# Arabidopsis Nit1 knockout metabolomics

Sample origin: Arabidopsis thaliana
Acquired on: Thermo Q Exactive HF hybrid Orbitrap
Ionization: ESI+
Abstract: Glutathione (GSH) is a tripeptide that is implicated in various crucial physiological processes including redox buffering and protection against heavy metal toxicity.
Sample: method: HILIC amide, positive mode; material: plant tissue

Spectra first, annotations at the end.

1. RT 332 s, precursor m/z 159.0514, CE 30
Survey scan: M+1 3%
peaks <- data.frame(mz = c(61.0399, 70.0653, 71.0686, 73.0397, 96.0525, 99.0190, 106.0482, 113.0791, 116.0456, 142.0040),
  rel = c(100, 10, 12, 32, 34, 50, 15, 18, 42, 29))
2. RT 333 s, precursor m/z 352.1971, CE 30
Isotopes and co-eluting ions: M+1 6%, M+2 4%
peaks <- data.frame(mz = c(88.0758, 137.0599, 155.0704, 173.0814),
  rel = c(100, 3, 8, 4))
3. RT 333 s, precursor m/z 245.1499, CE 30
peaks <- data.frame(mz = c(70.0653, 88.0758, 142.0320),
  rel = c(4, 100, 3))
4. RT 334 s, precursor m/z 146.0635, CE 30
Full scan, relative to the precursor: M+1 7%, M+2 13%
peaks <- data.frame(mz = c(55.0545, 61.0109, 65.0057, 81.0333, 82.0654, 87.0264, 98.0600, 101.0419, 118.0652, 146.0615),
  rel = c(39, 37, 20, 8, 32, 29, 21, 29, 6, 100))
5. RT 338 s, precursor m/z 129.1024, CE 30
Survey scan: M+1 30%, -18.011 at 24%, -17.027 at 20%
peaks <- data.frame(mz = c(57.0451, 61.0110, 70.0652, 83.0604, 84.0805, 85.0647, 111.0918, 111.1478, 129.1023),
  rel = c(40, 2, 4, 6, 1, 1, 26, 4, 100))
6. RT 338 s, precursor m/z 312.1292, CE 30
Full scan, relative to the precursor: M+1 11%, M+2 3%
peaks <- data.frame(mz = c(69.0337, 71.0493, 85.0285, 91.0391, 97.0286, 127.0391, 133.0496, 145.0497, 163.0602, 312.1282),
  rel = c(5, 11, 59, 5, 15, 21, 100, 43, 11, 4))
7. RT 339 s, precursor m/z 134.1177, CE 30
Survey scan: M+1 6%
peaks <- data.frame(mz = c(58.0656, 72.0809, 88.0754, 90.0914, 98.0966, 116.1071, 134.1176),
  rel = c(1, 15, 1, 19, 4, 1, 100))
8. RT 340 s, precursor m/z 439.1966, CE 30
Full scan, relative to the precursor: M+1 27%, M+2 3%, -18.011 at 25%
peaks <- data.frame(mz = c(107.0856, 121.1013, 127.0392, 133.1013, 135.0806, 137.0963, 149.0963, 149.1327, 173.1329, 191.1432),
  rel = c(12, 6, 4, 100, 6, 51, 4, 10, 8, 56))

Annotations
1 (159.0514): Tentative: Allantoin (C4H6N4O3, [M+H]+), N=C(O)NC1N=C(O)N=C1O, or a close isomer. Ambiguous: allantonin (NC(=O)Nc1[nH]c(=O)[nH]c1O) fits too. Class: Azoles.
Peaks: 116.0456 = C3H6N3O2+ loss of HNCO | 99.0190 = C3H3N2O2+ loss of CH4N2O | 73.0397 = C2H5N2O+ loss of C2H2N2O2
2 (352.1971): Ion formula C15H30NO8+; adduct and structure open. (p = 0.96).
Peaks: 173.0814 = C8H13O4+ | 155.0704 = C8H11O3+ | 88.0758 = C4H10NO+
3 (245.1499): Ion formula C11H21N2O4+; adduct and structure open. (p = 0.98).
Peaks: 88.0758 = C4H10NO+
4 (146.0635): Unknown.
5 (129.1024): Unknown.
6 (312.1292): Likely formula C11H18O9 ([M+NH4]+, ion C11H22NO9+). Class: Organooxygen compounds.
Peaks: 312.1282 = precursor | 163.0602 = C6H11O5+ | 145.0497 = C6H9O4+ | 133.0496 = C5H9O4+ | 127.0391 = C6H7O3+ | 97.0286 = C5H5O2+ | 91.0391 = C3H7O3+ | 85.0285 = C4H5O2+ | 71.0493 = C4H7O+ | 69.0337 = C4H5O+
7 (134.1177): Ion formula C6H16NO2+; adduct and structure open. Class: Organonitrogen compounds.
Peaks: 134.1176 = precursor | 116.1071 = C6H14NO+ loss of H2O | 98.0966 = C6H12N+ loss of 2 H2O | 90.0914 = C4H12NO+ loss of C2H4O | 72.0809 = C4H10N+ loss of C2H6O2 | 58.0656 = C3H8N+ loss of C3H8O2
8 (439.1966): Ion formula C22H31O9+; adduct and structure open.
Peaks: 191.1432 = C13H19O+ | 173.1329 = C13H17+ | 149.1327 = C11H17+ | 137.0963 = C9H13O+ | 135.0806 = C9H11O+ | 133.1013 = C10H13+ | 127.0392 = C6H7O3+ | 121.1013 = C9H13+ | 107.0856 = C8H11+
